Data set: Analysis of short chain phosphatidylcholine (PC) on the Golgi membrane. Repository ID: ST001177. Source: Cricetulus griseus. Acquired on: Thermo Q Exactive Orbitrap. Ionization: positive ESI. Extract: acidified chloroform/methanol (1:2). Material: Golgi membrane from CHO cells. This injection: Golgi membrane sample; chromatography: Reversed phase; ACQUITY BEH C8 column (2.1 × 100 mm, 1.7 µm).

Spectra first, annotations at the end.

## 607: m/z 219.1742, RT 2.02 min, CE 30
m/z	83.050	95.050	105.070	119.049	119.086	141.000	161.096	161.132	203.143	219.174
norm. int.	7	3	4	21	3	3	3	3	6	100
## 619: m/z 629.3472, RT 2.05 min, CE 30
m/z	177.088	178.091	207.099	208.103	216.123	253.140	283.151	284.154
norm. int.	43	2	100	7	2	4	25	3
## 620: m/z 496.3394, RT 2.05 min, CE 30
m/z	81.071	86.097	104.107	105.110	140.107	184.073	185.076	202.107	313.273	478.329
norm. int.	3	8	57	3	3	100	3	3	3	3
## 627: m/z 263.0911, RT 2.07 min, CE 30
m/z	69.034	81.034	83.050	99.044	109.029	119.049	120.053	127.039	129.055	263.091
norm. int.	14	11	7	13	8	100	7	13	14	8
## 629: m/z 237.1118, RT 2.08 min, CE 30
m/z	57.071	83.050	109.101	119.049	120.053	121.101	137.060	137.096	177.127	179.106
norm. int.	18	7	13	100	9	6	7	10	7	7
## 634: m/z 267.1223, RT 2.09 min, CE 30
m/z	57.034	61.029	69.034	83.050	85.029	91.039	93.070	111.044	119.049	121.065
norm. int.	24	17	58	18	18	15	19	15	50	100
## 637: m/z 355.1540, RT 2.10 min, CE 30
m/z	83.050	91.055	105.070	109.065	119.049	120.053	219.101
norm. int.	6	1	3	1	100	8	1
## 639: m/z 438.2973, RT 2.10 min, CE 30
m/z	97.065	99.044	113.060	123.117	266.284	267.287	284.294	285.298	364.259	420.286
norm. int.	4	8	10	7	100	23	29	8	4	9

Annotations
607 (219.1742): The ion is C15H23O+.
Fragment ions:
- 83.050 C5H7O+
- 95.050 C6H7O+
- 105.070 C8H9+
- 119.049 C8H7O+
- 119.086 C9H11+
- 161.096 C11H13O+
- 161.132 C12H17+
- 203.143 C14H19O+
- 219.174 C15H23O+ (precursor)
619 (629.3472): Not annotated.
620 (496.3394): Fragments are those of a lysophosphatidylcholine. Mass fits LPC 16:0, C24H50NO7P, as [M+H]+.
Fragment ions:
- 86.097 C5H12N+
- 104.107 C5H14NO+
- 184.073 C5H15NO4P+
627 (263.0911): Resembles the [M+H-H2O]+ spectrum of 4,6-O-Benzylidene-D-glucopyranose (OC1OC2COC(c3ccccc3)OC2C(O)C1O, m/z 251.0914); the precursor differs by +C. That gives C14H15O5+. Treat the relationship as a lead only.
Fragment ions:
- 69.034 C4H5O+
- 81.034 C5H5O+
- 83.050 C5H7O+
- 99.044 C5H7O2+
- 109.029 C6H5O2+
- 119.049 C8H7O+
- 127.039 C6H7O3+
- 129.055 C6H9O3+
- 263.091 C14H15O5+ (precursor)
629 (237.1118): Ion C13H17O4+, likely [M+H]+ of C13H16O4; structure open. Likely class: Benzene and substituted derivatives.
Fragment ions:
- 57.071 C4H9+
- 83.050 C5H7O+
- 109.101 C8H13+
- 119.049 C8H7O+
- 121.101 C9H13+
- 137.060 C8H9O2+
- 137.096 C9H13O+
- 179.106 C11H15O2+
634 (267.1223): The ion is C14H19O5+.
Chance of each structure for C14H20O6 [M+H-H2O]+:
- 0.06 Cc1ccc(C2OC(CO)C(O)C(C(O)CO)O2)cc1
- 0.06 Cc1ccc(C2OCC(O)C(C(O)C(O)CO)O2)cc1
- 0.88 not listed
Fragment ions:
- 57.034 C3H5O+
- 61.029 C2H5O2+
- 69.034 C4H5O+
- 83.050 C5H7O+
- 85.029 C4H5O2+
- 91.039 C3H7O3+
- 93.070 C7H9+
- 111.044 C6H7O2+
- 119.049 C8H7O+
- 121.065 C8H9O+
637 (355.1540): Best ion formula, uncertain: C21H23O5+. Likely class: Benzene and substituted derivatives.
Fragment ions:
- 83.050 C5H7O+
- 119.049 C8H7O+
639 (438.2973): C21H44NO6P, [M+H]+: LPE O-16:1 or an isomer (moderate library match). (ether lysophosphatidylethanolamine).
Fragment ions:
- 266.284 C18H36N+
- 284.294 C18H38NO+
